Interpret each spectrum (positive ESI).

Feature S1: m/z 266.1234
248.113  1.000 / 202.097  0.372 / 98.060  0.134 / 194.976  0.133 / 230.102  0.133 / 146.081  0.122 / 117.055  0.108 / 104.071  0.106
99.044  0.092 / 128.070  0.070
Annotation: Likely formula C10H19NO7 ([M+H]+, ion C10H20NO7+). Likely class: Carboxylic acids and derivatives. Retention time: 37 s.
Candidates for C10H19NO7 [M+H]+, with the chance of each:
1-[(3-carboxypropyl)amino]-1-deoxy-fructofuranose, O=C(O)CCCNCC1(O)OC(CO)C(O)C1O 38%
O=CC(NCCCC(=O)O)C(O)C(O)C(O)CO (in silico) 5%
O=C(O)CCCNCC1(O)OCC(O)C(O)C1O 4%
O=C(O)CCCNCC(=O)C(O)C(O)C(O)CO 4%
other 49%
Peak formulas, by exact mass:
98.060: C5H8NO+
99.044: C5H7O2+
104.071: C4H10NO2+
117.055: C5H9O3+
128.070: C6H10NO2+
146.081: C6H12NO3+
248.113: C10H18NO6+

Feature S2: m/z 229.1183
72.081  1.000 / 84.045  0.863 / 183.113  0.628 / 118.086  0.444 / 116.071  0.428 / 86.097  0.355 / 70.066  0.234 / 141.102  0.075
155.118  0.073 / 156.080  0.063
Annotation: Composition C10H17N2O4+; not identified further. Likely class: Carboxylic acids and derivatives. Retention time: 38 s.
Candidates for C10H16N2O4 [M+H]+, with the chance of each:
Pyroglutamylvaline, CC(C)C(NC(=O)C1CCC(=O)N1)C(=O)O 29%
3-(3,6-dioxo-5-propan-2-ylpiperazin-2-yl)propanoic acid, CC(C)C1NC(=O)C(CCC(=O)O)NC1=O 7%
other 64%
Peak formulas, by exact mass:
70.066: C4H8N+
72.081: C4H10N+
84.045: C4H6NO+
86.097: C5H12N+
116.071: C5H10NO2+
118.086: C5H12NO2+
141.102: C7H13N2O+
155.118: C8H15N2O+
183.113: C9H15N2O2+

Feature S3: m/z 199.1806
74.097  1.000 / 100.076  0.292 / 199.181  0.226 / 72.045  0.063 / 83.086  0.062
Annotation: Likely formula C11H22N2O ([M+H]+, ion C11H23N2O+). Likely class: Organic carbonic acids and derivatives. Retention time: 39 s.
Candidates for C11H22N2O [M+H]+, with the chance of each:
3-cyclohexyl-1,1-diethylurea, CCN(CC)C(=O)NC1CCCCC1 20%
other 80%
Peak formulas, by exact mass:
72.045: C3H6NO+
74.097: C4H12N+
83.086: C6H11+
100.076: C5H10NO+
199.181: C11H23N2O+ (precursor)

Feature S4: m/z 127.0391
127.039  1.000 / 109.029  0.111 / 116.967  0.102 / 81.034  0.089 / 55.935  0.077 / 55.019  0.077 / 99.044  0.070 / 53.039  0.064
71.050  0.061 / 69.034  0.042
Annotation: Composition C6H7O3+; not identified further. Likely class: Pyrans. Retention time: 38 s.
Peak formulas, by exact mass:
53.039: C4H5+
55.019: C3H3O+
69.034: C4H5O+
71.050: C4H7O+
81.034: C5H5O+
99.044: C5H7O2+
109.029: C6H5O2+
127.039: C6H7O3+ (precursor)

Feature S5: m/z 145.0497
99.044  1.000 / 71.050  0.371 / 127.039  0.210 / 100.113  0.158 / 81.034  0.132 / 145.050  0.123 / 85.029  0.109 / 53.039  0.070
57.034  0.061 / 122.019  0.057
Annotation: Composition C6H9O4+; not identified further. Retention time: 40 s.
Peak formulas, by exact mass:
53.039: C4H5+
57.034: C3H5O+
71.050: C4H7O+
81.034: C5H5O+
85.029: C4H5O2+
99.044: C5H7O2+
127.039: C6H7O3+
145.050: C6H9O4+ (precursor)

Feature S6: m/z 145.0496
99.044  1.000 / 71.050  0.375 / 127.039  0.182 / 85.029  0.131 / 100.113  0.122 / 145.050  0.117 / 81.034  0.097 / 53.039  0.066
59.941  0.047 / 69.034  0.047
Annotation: Composition C6H9O4+; not identified further. May be an in-source fragment. Retention time: 34 s.
Peak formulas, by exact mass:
53.039: C4H5+
69.034: C4H5O+
71.050: C4H7O+
81.034: C5H5O+
85.029: C4H5O2+
99.044: C5H7O2+
127.039: C6H7O3+
145.050: C6H9O4+ (precursor)

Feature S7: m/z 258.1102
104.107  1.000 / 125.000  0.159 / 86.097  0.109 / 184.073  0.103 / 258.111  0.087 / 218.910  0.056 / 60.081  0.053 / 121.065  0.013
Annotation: C8H21NO6P, seen as [M]+. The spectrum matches Glycero-3-phosphocholine, C[N+](C)(C)CCOP(=O)(O)OCC(O)CO (MSI level 2). Belongs to Glycerophospholipids. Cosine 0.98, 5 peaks. Retention time: 38 s.
Peak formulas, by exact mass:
60.081: C3H10N+
86.097: C5H12N+
104.107: C5H14NO+
125.000: C2H6O4P+
184.073: C5H15NO4P+
258.111: C8H21NO6P+ (precursor)

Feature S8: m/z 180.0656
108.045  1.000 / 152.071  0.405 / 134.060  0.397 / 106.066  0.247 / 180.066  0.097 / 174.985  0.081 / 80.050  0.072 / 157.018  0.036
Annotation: Composition C9H10NO3+; not identified further. Retention time: 39 s.
Candidates, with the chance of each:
2-[2-formyl-5-(hydroxymethyl)pyrrol-1-yl]propanoic acid, CC(C(=O)O)n1c(C=O)ccc1CO as [M+H-H2O]+ (in silico) 17%
CC1C(=O)OCc2ccc(C=O)n21 as [M+H]+ 4%
other 79%
Peak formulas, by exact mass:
80.050: C5H6N+
106.066: C7H8N+
108.045: C6H6NO+
134.060: C8H8NO+
152.071: C8H10NO2+
180.066: C9H10NO3+ (precursor)

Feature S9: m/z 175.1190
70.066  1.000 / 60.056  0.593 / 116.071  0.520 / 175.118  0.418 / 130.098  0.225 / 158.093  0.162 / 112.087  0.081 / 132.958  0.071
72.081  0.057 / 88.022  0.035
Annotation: [M+H]+, C6H14N4O2, N=C(N)NCCCC(N)C(=O)O, Arginine [level 2]. Belongs to Organic acids and derivatives / Carboxylic acids and derivatives. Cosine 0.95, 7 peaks. Retention time: 38 s.
Peak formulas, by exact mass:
70.066: C4H8N+
72.081: C4H10N+
112.087: C5H10N3+
116.071: C5H10NO2+ (piece *CCCC(N)C(=O)O)
130.098: C5H12N3O+
158.093: C6H12N3O2+
175.118: C6H15N4O2+ (precursor)

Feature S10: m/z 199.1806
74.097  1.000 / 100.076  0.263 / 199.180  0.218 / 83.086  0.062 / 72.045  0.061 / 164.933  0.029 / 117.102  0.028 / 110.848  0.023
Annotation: Likely formula C11H22N2O ([M+H]+, ion C11H23N2O+). Retention time: 34 s.
Candidates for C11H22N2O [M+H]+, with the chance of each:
3-cyclohexyl-1,1-diethylurea, CCN(CC)C(=O)NC1CCCCC1 20%
other 80%
Peak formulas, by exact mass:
72.045: C3H6NO+
74.097: C4H12N+
83.086: C6H11+
100.076: C5H10NO+
199.180: C11H23N2O+ (precursor)

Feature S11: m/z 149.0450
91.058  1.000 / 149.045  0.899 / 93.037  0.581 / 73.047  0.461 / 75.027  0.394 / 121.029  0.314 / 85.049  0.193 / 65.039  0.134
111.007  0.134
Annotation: Not annotated. Retention time: 37 s.

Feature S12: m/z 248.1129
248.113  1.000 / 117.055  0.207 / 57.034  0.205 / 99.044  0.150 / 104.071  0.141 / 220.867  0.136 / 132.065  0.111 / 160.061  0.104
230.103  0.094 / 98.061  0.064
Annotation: Composition C10H18NO6+; not identified further. Retention time: 37 s.
Peak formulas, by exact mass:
57.034: C3H5O+
98.061: C5H8NO+
99.044: C5H7O2+
104.071: C4H10NO2+
117.055: C5H9O3+
132.065: C5H10NO3+
160.061: C6H10NO4+
230.103: C10H16NO5+
248.113: C10H18NO6+ (precursor)

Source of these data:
Listed for the study as a whole: Botrytis cinerea, Bacillus subtilis
MS platform: Q Exactive HF
Run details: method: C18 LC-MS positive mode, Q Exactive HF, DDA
Project: Botrytis-Bacillus - Interaction
Accession: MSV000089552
